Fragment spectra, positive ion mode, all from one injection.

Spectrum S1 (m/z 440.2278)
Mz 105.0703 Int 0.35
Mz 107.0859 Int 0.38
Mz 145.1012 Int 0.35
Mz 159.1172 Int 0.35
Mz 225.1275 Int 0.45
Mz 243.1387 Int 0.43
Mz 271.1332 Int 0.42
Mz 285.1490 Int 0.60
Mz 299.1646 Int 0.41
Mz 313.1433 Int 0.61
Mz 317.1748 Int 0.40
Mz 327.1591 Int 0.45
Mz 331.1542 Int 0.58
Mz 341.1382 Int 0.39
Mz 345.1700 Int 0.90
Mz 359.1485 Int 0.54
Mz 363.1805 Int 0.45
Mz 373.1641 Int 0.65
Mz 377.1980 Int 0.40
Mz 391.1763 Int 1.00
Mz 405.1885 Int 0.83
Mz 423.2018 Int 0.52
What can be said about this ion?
Likely formula C22H30O8 ([M+NH4]+, ion C22H34NO8+). Confidence 0.94. Retention 8.7 min.
Annotated peaks: m/z 105.0703 C8H9+ | m/z 107.0859 C8H11+ | m/z 145.1012 C11H13+ | m/z 159.1172 C12H15+ | m/z 225.1275 C16H17O+ | m/z 243.1387 C16H19O2+ loss of C6H15NO6 | m/z 299.1646 C19H23O3+ loss of C3H11NO5 | m/z 313.1433 C19H21O4+ loss of C3H13NO4 | m/z 317.1748 C19H25O4+ loss of C3H9NO4 | m/z 327.1591 C20H23O4+ loss of C2H11NO4 | m/z 331.1542 C19H23O5+ loss of C3H11NO3 | m/z 341.1382 C20H21O5+ loss of C2H13NO3 | m/z 345.1700 C20H25O5+ loss of C2H9NO3 | m/z 359.1485 C20H23O6+ loss of C2H11NO2 | m/z 363.1805 C20H27O6+ loss of C2H7NO2 | m/z 377.1980 C21H29O6+ loss of CH5NO2 | m/z 391.1763 C21H27O7+ loss of CH7NO | m/z 423.2018 C22H31O8+ loss of NH3

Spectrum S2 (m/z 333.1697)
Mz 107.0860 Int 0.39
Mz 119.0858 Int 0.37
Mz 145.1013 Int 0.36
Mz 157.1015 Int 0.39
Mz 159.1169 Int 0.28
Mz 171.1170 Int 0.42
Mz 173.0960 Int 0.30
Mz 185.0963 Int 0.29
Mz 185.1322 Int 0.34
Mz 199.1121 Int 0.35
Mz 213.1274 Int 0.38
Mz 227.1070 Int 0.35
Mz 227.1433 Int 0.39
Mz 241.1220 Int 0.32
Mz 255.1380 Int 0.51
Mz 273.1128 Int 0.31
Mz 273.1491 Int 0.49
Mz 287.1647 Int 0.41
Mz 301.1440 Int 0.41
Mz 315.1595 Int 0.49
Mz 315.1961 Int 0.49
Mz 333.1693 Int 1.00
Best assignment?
The ion is C19H25O5+. Confidence 1.00. Retention 8.7 min.
Annotated peaks: m/z 107.0860 C8H11+ | m/z 119.0858 C9H11+ | m/z 145.1013 C11H13+ loss of C8H12O5 | m/z 157.1015 C12H13+ loss of C7H12O5 | m/z 159.1169 C12H15+ loss of C7H10O5 | m/z 171.1170 C13H15+ loss of C6H10O5 | m/z 173.0960 C12H13O+ loss of C7H12O4 | m/z 185.0963 C13H13O+ loss of C6H12O4 | m/z 185.1322 C14H17+ loss of C5H8O5 | m/z 199.1121 C14H15O+ loss of C5H10O4 | m/z 213.1274 C15H17O+ loss of C4H8O4 | m/z 227.1070 C15H15O2+ loss of C4H10O3 | m/z 227.1433 C16H19O+ loss of C3H6O4 | m/z 255.1380 C17H19O2+ loss of C2H6O3 | m/z 273.1128 C16H17O4+ loss of C3H8O | m/z 273.1491 C17H21O3+ loss of C2H4O2 | m/z 287.1647 C18H23O3+ loss of CH2O2 | m/z 301.1440 C18H21O4+ loss of CH4O | m/z 315.1595 C19H23O4+ loss of H2O | m/z 333.1693 C19H25O5+ (precursor)

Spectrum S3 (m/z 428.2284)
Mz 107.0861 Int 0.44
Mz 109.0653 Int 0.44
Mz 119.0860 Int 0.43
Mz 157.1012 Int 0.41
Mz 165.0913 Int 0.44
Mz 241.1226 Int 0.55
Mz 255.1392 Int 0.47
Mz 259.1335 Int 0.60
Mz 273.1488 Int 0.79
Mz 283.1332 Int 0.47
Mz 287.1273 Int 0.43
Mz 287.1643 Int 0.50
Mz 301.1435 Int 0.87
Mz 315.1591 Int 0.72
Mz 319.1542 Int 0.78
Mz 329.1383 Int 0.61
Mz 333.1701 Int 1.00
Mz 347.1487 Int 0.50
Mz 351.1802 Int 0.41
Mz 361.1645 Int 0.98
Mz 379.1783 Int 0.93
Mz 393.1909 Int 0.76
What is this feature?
Likely formula C21H30O8 ([M+NH4]+, ion C21H34NO8+). Confidence 0.96. Retention 8.7 min.
Annotated peaks: m/z 107.0861 C8H11+ | m/z 109.0653 C7H9O+ | m/z 119.0860 C9H11+ | m/z 157.1012 C12H13+ | m/z 165.0913 C10H13O2+ | m/z 283.1332 C18H19O3+ loss of C3H15NO5 | m/z 287.1643 C18H23O3+ loss of C3H11NO5 | m/z 301.1435 C18H21O4+ loss of C3H13NO4 | m/z 315.1591 C19H23O4+ loss of C2H11NO4 | m/z 319.1542 C18H23O5+ loss of C3H11NO3 | m/z 329.1383 C19H21O5+ loss of C2H13NO3 | m/z 333.1701 C19H25O5+ loss of C2H9NO3 | m/z 347.1487 C19H23O6+ loss of C2H11NO2 | m/z 351.1802 C19H27O6+ loss of C2H7NO2 | m/z 361.1645 C20H25O6+ loss of CH9NO2 | m/z 393.1909 C21H29O7+ loss of H2O + NH3

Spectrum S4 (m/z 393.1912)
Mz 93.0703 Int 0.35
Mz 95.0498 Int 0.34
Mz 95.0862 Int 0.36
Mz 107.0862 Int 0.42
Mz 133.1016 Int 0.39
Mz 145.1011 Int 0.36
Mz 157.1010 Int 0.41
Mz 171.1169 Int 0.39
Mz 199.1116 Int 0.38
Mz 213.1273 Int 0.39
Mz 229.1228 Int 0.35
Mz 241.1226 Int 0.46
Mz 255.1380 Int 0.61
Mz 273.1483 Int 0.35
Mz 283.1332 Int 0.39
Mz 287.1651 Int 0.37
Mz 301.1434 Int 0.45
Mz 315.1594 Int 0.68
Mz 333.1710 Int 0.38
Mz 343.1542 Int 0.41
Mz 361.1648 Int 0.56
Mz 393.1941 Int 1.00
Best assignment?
The ion is C21H29O7+. Confidence 1.00. Retention 8.7 min.
Annotated peaks: m/z 93.0703 C7H9+ | m/z 95.0498 C6H7O+ | m/z 95.0862 C7H11+ | m/z 107.0862 C8H11+ | m/z 133.1016 C10H13+ | m/z 145.1011 C11H13+ | m/z 157.1010 C12H13+ | m/z 171.1169 C13H15+ | m/z 199.1116 C14H15O+ loss of C7H14O6 | m/z 213.1273 C15H17O+ loss of C6H12O6 | m/z 229.1228 C15H17O2+ loss of C6H12O5 | m/z 241.1226 C16H17O2+ loss of C5H12O5 | m/z 255.1380 C17H19O2+ loss of C4H10O5 | m/z 273.1483 C17H21O3+ loss of C4H8O4 | m/z 283.1332 C18H19O3+ loss of C3H10O4 | m/z 287.1651 C18H23O3+ loss of C3H6O4 | m/z 301.1434 C18H21O4+ loss of C3H8O3 | m/z 315.1594 C19H23O4+ loss of C2H6O3 | m/z 333.1710 C19H25O5+ loss of C2H4O2 | m/z 343.1542 C20H23O5+ loss of CH6O2 | m/z 361.1648 C20H25O6+ loss of CH4O | m/z 393.1941 C21H29O7+ (precursor)

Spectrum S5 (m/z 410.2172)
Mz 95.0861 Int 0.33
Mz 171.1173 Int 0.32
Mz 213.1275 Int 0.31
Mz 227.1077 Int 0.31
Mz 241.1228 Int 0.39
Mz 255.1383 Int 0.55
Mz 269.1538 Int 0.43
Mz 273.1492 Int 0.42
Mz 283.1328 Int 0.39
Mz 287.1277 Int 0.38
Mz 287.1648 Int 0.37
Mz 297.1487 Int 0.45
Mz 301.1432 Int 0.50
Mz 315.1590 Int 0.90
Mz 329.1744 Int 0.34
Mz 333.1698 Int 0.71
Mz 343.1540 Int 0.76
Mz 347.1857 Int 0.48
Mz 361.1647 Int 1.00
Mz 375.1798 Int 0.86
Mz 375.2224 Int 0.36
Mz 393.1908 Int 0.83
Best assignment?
Likely formula C21H28O7 ([M+NH4]+, ion C21H32NO7+). Confidence 0.96. Retention 8.7 min.
Annotated peaks: m/z 95.0861 C7H11+ | m/z 171.1173 C13H15+ | m/z 213.1275 C15H17O+ loss of C6H15NO6 | m/z 269.1538 C18H21O2+ loss of C3H11NO5 | m/z 273.1492 C17H21O3+ loss of C4H11NO4 | m/z 283.1328 C18H19O3+ loss of C3H13NO4 | m/z 287.1648 C18H23O3+ loss of C3H9NO4 | m/z 297.1487 C19H21O3+ loss of C2H11NO4 | m/z 301.1432 C18H21O4+ loss of C3H11NO3 | m/z 315.1590 C19H23O4+ loss of C2H9NO3 | m/z 329.1744 C20H25O4+ loss of CH7NO3 | m/z 333.1698 C19H25O5+ loss of C2H7NO2 | m/z 343.1540 C20H23O5+ loss of CH9NO2 | m/z 347.1857 C20H27O5+ loss of CH5NO2 | m/z 361.1647 C20H25O6+ loss of CH7NO | m/z 375.1798 C21H27O6+ loss of H2O + NH3 | m/z 393.1908 C21H29O7+ loss of NH3

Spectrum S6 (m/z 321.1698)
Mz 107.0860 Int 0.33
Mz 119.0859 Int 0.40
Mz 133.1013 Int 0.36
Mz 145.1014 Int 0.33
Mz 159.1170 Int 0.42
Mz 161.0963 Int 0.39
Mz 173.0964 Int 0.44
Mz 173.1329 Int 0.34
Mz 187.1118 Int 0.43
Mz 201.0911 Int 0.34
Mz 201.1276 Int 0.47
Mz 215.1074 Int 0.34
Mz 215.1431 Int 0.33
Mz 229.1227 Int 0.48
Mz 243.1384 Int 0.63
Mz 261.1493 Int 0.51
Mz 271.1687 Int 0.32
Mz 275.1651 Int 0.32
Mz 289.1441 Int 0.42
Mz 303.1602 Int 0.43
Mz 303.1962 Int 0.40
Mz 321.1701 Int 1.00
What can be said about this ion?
Likely formula C18H24O5 ([M+H]+, ion C18H25O5+). Confidence 0.86. Retention 8.8 min.
Annotated peaks: m/z 107.0860 C8H11+ | m/z 119.0859 C9H11+ | m/z 133.1013 C10H13+ loss of C8H12O5 | m/z 145.1014 C11H13+ loss of C7H12O5 | m/z 159.1170 C12H15+ loss of C6H10O5 | m/z 161.0963 C11H13O+ loss of C7H12O4 | m/z 173.0964 C12H13O+ loss of C6H12O4 | m/z 173.1329 C13H17+ loss of C5H8O5 | m/z 187.1118 C13H15O+ loss of C5H10O4 | m/z 201.0911 C13H13O2+ loss of C5H12O3 | m/z 201.1276 C14H17O+ loss of C4H8O4 | m/z 215.1074 C14H15O2+ loss of C4H10O3 | m/z 215.1431 C15H19O+ loss of C3H6O4 | m/z 229.1227 C15H17O2+ loss of C3H8O3 | m/z 243.1384 C16H19O2+ loss of C2H6O3 | m/z 261.1493 C16H21O3+ loss of C2H4O2 | m/z 275.1651 C17H23O3+ loss of CH2O2 | m/z 289.1441 C17H21O4+ loss of CH4O | m/z 303.1602 C18H23O4+ loss of H2O | m/z 321.1701 C18H25O5+ (precursor)

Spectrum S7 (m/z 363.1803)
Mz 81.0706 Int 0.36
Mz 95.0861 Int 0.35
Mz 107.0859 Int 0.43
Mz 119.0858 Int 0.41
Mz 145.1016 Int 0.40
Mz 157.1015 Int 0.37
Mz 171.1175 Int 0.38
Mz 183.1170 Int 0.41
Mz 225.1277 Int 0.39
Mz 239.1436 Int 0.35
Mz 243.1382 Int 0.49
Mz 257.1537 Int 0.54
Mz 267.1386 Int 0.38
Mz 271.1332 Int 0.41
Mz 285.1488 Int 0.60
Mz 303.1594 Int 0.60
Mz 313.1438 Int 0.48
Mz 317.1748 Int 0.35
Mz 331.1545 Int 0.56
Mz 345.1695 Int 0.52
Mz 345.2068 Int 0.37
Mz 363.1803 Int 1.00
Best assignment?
Likely formula C20H26O6 ([M+H]+, ion C20H27O6+). Confidence 0.84. Retention 8.8 min.
Annotated peaks: m/z 81.0706 C6H9+ | m/z 95.0861 C7H11+ | m/z 107.0859 C8H11+ | m/z 119.0858 C9H11+ | m/z 145.1016 C11H13+ | m/z 157.1015 C12H13+ | m/z 171.1175 C13H15+ loss of C7H12O6 | m/z 183.1170 C14H15+ loss of C6H12O6 | m/z 225.1277 C16H17O+ loss of C4H10O5 | m/z 239.1436 C17H19O+ loss of C3H8O5 | m/z 243.1382 C16H19O2+ loss of C4H8O4 | m/z 257.1537 C17H21O2+ loss of C3H6O4 | m/z 267.1386 C18H19O2+ loss of C2H8O4 | m/z 271.1332 C17H19O3+ loss of C3H8O3 | m/z 285.1488 C18H21O3+ loss of C2H6O3 | m/z 303.1594 C18H23O4+ loss of C2H4O2 | m/z 313.1438 C19H21O4+ loss of CH6O2 | m/z 317.1748 C19H25O4+ loss of CH2O2 | m/z 331.1545 C19H23O5+ loss of CH4O | m/z 345.1695 C20H25O5+ loss of H2O | m/z 363.1803 C20H27O6+ (precursor)

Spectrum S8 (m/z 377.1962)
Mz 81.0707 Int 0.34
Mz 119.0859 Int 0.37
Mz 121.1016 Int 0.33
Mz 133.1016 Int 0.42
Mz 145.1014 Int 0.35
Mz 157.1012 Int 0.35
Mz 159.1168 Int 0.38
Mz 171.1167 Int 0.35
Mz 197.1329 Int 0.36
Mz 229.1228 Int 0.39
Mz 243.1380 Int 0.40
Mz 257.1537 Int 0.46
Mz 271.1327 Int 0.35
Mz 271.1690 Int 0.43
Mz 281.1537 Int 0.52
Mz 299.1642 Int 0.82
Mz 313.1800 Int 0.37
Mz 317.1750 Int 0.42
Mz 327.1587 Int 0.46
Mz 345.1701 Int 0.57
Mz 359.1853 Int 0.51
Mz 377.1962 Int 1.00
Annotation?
Likely formula C21H28O6 ([M+H]+, ion C21H29O6+). Confidence 0.86. Retention 8.8 min.
Annotated peaks: m/z 81.0707 C6H9+ | m/z 119.0859 C9H11+ | m/z 121.1016 C9H13+ | m/z 133.1016 C10H13+ | m/z 145.1014 C11H13+ | m/z 157.1012 C12H13+ | m/z 159.1168 C12H15+ | m/z 171.1167 C13H15+ | m/z 197.1329 C15H17+ loss of C6H12O6 | m/z 229.1228 C15H17O2+ loss of C6H12O4 | m/z 243.1380 C16H19O2+ loss of C5H10O4 | m/z 257.1537 C17H21O2+ loss of C4H8O4 | m/z 271.1327 C17H19O3+ loss of C4H10O3 | m/z 271.1690 C18H23O2+ loss of C3H6O4 | m/z 281.1537 C19H21O2+ loss of C2H8O4 | m/z 299.1642 C19H23O3+ loss of C2H6O3 | m/z 313.1800 C20H25O3+ loss of CH2O2 + H2O | m/z 317.1750 C19H25O4+ loss of C2H4O2 | m/z 327.1587 C20H23O4+ loss of CH6O2 | m/z 345.1701 C20H25O5+ loss of CH4O | m/z 359.1853 C21H27O5+ loss of H2O | m/z 377.1962 C21H29O6+ (precursor)

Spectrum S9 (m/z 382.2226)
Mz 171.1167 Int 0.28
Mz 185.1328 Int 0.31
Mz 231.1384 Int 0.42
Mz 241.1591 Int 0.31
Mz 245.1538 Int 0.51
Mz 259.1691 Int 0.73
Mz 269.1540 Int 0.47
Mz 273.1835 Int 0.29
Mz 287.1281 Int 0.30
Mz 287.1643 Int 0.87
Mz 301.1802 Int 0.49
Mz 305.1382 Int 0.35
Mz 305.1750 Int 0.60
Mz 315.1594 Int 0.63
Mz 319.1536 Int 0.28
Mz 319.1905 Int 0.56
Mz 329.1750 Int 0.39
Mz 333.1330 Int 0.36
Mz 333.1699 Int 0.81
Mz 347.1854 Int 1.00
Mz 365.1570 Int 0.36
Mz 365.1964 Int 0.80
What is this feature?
Likely formula C20H28O6 ([M+NH4]+, ion C20H32NO6+). Confidence 0.98. Retention 8.8 min.
Annotated peaks: m/z 171.1167 C13H15+ | m/z 185.1328 C14H17+ loss of C6H15NO6 | m/z 231.1384 C15H19O2+ loss of C5H13NO4 | m/z 241.1591 C17H21O+ loss of C3H11NO5 | m/z 245.1538 C16H21O2+ loss of C4H11NO4 | m/z 259.1691 C17H23O2+ loss of C3H9NO4 | m/z 269.1540 C18H21O2+ loss of C2H11NO4 | m/z 287.1281 C17H19O4+ loss of C3H13NO2 | m/z 287.1643 C18H23O3+ loss of C2H9NO3 | m/z 301.1802 C19H25O3+ loss of CH7NO3 | m/z 305.1382 C17H21O5+ loss of C3H11NO | m/z 305.1750 C18H25O4+ loss of C2H7NO2 | m/z 315.1594 C19H23O4+ loss of CH9NO2 | m/z 319.1905 C19H27O4+ loss of CH5NO2 | m/z 329.1750 C20H25O4+ loss of 2 H2O + NH3 | m/z 333.1699 C19H25O5+ loss of CH7NO | m/z 347.1854 C20H27O5+ loss of H2O + NH3 | m/z 365.1964 C20H29O6+ loss of NH3

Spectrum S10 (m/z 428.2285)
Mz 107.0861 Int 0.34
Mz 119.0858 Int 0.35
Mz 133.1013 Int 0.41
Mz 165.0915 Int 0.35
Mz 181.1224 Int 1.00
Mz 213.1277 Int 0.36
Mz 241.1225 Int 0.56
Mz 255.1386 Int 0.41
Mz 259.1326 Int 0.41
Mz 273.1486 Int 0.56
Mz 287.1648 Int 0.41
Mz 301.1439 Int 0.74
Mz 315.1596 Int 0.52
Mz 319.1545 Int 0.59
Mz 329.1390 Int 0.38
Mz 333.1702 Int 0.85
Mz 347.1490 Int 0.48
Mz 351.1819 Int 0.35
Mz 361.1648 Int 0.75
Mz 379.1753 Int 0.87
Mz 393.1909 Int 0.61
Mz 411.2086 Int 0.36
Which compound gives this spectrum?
Likely formula C21H30O8 ([M+NH4]+, ion C21H34NO8+). Confidence 0.94. Retention 8.8 min.
Annotated peaks: m/z 107.0861 C8H11+ | m/z 119.0858 C9H11+ | m/z 133.1013 C10H13+ | m/z 165.0915 C10H13O2+ | m/z 181.1224 C11H17O2+ | m/z 213.1277 C15H17O+ | m/z 287.1648 C18H23O3+ loss of C3H11NO5 | m/z 301.1439 C18H21O4+ loss of C3H13NO4 | m/z 315.1596 C19H23O4+ loss of C2H11NO4 | m/z 319.1545 C18H23O5+ loss of C3H11NO3 | m/z 329.1390 C19H21O5+ loss of C2H13NO3 | m/z 333.1702 C19H25O5+ loss of C2H9NO3 | m/z 347.1490 C19H23O6+ loss of C2H11NO2 | m/z 351.1819 C19H27O6+ loss of C2H7NO2 | m/z 361.1648 C20H25O6+ loss of CH9NO2 | m/z 379.1753 C20H27O7+ loss of CH7NO | m/z 393.1909 C21H29O7+ loss of H2O + NH3

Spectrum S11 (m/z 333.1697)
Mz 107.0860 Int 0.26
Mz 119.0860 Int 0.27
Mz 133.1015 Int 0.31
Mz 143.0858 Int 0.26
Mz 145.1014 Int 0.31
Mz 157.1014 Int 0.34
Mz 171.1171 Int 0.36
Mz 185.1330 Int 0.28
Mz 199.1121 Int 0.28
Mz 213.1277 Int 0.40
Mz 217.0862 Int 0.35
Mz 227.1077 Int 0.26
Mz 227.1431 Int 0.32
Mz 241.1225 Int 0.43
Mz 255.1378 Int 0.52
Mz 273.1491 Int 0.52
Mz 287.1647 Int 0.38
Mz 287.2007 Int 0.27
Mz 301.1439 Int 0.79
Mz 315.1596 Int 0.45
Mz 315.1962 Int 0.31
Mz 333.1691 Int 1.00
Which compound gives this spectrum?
The ion is C19H25O5+. Confidence 1.00. Retention 8.8 min.
Annotated peaks: m/z 107.0860 C8H11+ | m/z 119.0860 C9H11+ | m/z 133.1015 C10H13+ | m/z 143.0858 C11H11+ loss of C8H14O5 | m/z 145.1014 C11H13+ loss of C8H12O5 | m/z 157.1014 C12H13+ loss of C7H12O5 | m/z 171.1171 C13H15+ loss of C6H10O5 | m/z 185.1330 C14H17+ loss of C5H8O5 | m/z 199.1121 C14H15O+ loss of C5H10O4 | m/z 213.1277 C15H17O+ loss of C4H8O4 | m/z 217.0862 C13H13O3+ loss of C6H12O2 | m/z 227.1077 C15H15O2+ loss of C4H10O3 | m/z 227.1431 C16H19O+ loss of C3H6O4 | m/z 241.1225 C16H17O2+ loss of C3H8O3 | m/z 255.1378 C17H19O2+ loss of C2H6O3 | m/z 273.1491 C17H21O3+ loss of C2H4O2 | m/z 287.1647 C18H23O3+ loss of CH2O2 | m/z 301.1439 C18H21O4+ loss of CH4O | m/z 315.1596 C19H23O4+ loss of H2O | m/z 333.1691 C19H25O5+ (precursor)

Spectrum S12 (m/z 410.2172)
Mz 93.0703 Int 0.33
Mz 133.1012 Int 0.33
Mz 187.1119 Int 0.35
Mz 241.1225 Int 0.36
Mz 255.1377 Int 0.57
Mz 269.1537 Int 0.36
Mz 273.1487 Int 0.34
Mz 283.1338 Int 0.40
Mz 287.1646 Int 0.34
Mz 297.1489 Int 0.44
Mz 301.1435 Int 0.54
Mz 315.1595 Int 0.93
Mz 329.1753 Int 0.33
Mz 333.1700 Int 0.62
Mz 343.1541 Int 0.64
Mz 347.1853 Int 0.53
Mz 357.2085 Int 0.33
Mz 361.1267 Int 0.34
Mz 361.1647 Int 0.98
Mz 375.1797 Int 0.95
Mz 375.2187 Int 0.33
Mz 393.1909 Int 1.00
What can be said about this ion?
Likely formula C21H28O7 ([M+NH4]+, ion C21H32NO7+). Confidence 0.98. Retention 8.9 min.
Annotated peaks: m/z 93.0703 C7H9+ | m/z 133.1012 C10H13+ | m/z 187.1119 C13H15O+ | m/z 269.1537 C18H21O2+ loss of C3H11NO5 | m/z 273.1487 C17H21O3+ loss of C4H11NO4 | m/z 283.1338 C18H19O3+ loss of C3H13NO4 | m/z 287.1646 C18H23O3+ loss of C3H9NO4 | m/z 297.1489 C19H21O3+ loss of C2H11NO4 | m/z 301.1435 C18H21O4+ loss of C3H11NO3 | m/z 315.1595 C19H23O4+ loss of C2H9NO3 | m/z 329.1753 C20H25O4+ loss of CH7NO3 | m/z 333.1700 C19H25O5+ loss of C2H7NO2 | m/z 343.1541 C20H23O5+ loss of CH9NO2 | m/z 347.1853 C20H27O5+ loss of CH5NO2 | m/z 361.1647 C20H25O6+ loss of CH7NO | m/z 393.1909 C21H29O7+ loss of NH3

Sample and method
Source given for the study: environmental samples
Acquired on: Q Exactive
Preparation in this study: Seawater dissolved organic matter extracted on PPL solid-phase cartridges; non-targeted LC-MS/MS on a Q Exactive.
Extract: PPL solid-phase extraction
Setting: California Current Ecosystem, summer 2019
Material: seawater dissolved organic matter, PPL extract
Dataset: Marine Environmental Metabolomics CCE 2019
